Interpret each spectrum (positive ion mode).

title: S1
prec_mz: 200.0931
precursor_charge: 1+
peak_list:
  77.014: 3
  81.045: 4
  81.070: 5
  91.054: 2
  93.045: 3
  93.070: 10
  95.085: 5
  105.045: 3
  107.060: 3
  108.055: 2
  109.040: 33
  118.040: 70  # C6H4N3+
  119.085: 2
  120.055: 6  # C6H6N3+
  121.064: 2
  122.072: 6  # C6H8N3+
  132.056: 18  # C7H6N3+
  133.064: 26  # C7H7N3+•
  133.101: 5
  136.051: 82
  138.066: 2
  146.071: 4
  147.067: 2
  147.117: 3
  150.066: 5
  159.067: 100  # C8H7N4+
  160.074: 100  # C8H8N4+•
  173.082: 16  # C9H9N4+
  177.008: 12
  177.077: 8
  200.093: 95  # precursor
The ion is C10H10N5+. tR 11.6 min.

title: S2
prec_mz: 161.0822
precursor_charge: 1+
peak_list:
  79.029: 17  # C4H3N2+
  81.045: 2
  93.045: 20  # C5H5N2+
  95.060: 3  # C5H7N2+
  96.045: 4
  105.070: 2
  107.060: 3  # C6H7N2+
  108.056: 2
  111.055: 2
  119.061: 4  # C7H7N2+
  120.056: 67  # C6H6N3+
  121.063: 81  # C6H7N3+•
  133.101: 3
  134.071: 13  # C7H8N3+
  138.066: 16
  161.082: 100  # precursor
The ion is C8H9N4+. tR 11.6 min.

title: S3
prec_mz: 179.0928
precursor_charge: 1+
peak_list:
  81.045: 6  # C4H5N2+
  95.060: 22  # C5H7N2+
  96.056: 4
  97.040: 4
  110.071: 5  # C5H8N3+
  120.056: 4  # C6H6N3+
  122.071: 2
  124.087: 2
  136.087: 3
  137.082: 100  # C6H9N4+
  138.066: 4  # C6H8N3O+
  138.103: 4
  161.082: 6  # C8H9N4+
  162.103: 2
  179.093: 23  # precursor
The ion is C8H11N4O+. tR 11.6 min.

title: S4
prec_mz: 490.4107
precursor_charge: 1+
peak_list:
  81.070: 8  # C6H9+
  83.086: 3
  85.101: 38  # C6H13+
  89.060: 8
  91.054: 16  # C7H7+
  93.070: 48  # C7H9+
  95.086: 70  # C7H11+
  97.101: 3
  99.117: 6  # C7H15+
  103.075: 5  # C5H11O2+
  105.070: 3
  107.086: 4
  109.101: 28  # C8H13+
  119.086: 100  # C9H11+
  121.101: 5  # C9H13+
  125.096: 9  # C8H13O+
  133.101: 12  # C10H13+
  135.081: 2
  137.096: 92  # C9H13O+
  139.112: 3
  141.163: 3
  151.112: 14  # C10H15O+
  154.123: 6  # C9H16NO+
  165.112: 2
  167.106: 2
  169.122: 17  # C10H17O2+
  181.122: 4
  185.190: 3
  199.206: 4  # C13H27O+
  210.186: 3
  211.190: 2
  243.233: 4
  273.221: 2
  287.259: 3
  305.269: 11  # C17H37O4+
  458.362: 9
The ion is C27H56NO6+. This ion alone may not settle the call. tR 11.6 min.

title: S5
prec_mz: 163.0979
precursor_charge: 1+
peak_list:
  81.045: 32  # C4H5N2+
  82.053: 32
  95.060: 9  # C5H7N2+
  97.076: 17  # C5H9N2+
  98.071: 3
  121.076: 3
  122.071: 100  # C6H8N3+
  123.079: 34  # C6H9N3+•
  136.087: 42  # C7H10N3+
  140.082: 14
  163.098: 90  # precursor
The ion is C8H11N4+. tR 11.6 min.

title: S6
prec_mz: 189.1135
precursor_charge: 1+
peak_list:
  107.060: 78  # C6H7N2+
  108.069: 3
  148.002: 2
  148.087: 100  # C8H10N3+
  149.095: 4
  166.012: 3
  174.077: 3
  189.114: 40  # precursor
The ion is C10H13N4+. tR 11.6 min.

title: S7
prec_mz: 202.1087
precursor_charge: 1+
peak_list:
  79.029: 9  # C4H3N2+
  81.045: 2
  93.045: 10  # C5H5N2+
  95.060: 2
  120.056: 20  # C6H6N3+
  121.063: 5
  134.071: 6  # C7H8N3+
  136.087: 4
  150.066: 2
  161.082: 100  # C8H9N4+
  162.090: 3
  175.098: 5  # C9H11N4+
  179.093: 20
  202.109: 42  # precursor
The ion is C10H12N5+. tR 11.7 min.

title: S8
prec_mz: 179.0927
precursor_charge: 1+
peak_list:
  81.045: 6  # C4H5N2+
  95.060: 21  # C5H7N2+
  96.056: 4  # C4H6N3+
  97.040: 4
  97.076: 3
  110.071: 4  # C5H8N3+
  120.056: 4  # C6H6N3+
  122.071: 3
  124.087: 2
  137.082: 100  # C6H9N4+
  138.066: 5  # C6H8N3O+
  138.103: 3
  141.066: 2
  161.082: 6  # C8H9N4+
  162.103: 2
  179.093: 22  # precursor
The ion is C8H11N4O+. tR 11.7 min.

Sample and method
Source given for the study: environmental samples
Instrument: Q Exactive
Study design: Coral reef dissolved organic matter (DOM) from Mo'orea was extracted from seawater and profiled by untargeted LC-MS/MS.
Method: Q Exactive LC-MS/MS, PPL extract
Setting: coral reef, Mo'orea
Material: seawater DOM (PPL extract)
Project: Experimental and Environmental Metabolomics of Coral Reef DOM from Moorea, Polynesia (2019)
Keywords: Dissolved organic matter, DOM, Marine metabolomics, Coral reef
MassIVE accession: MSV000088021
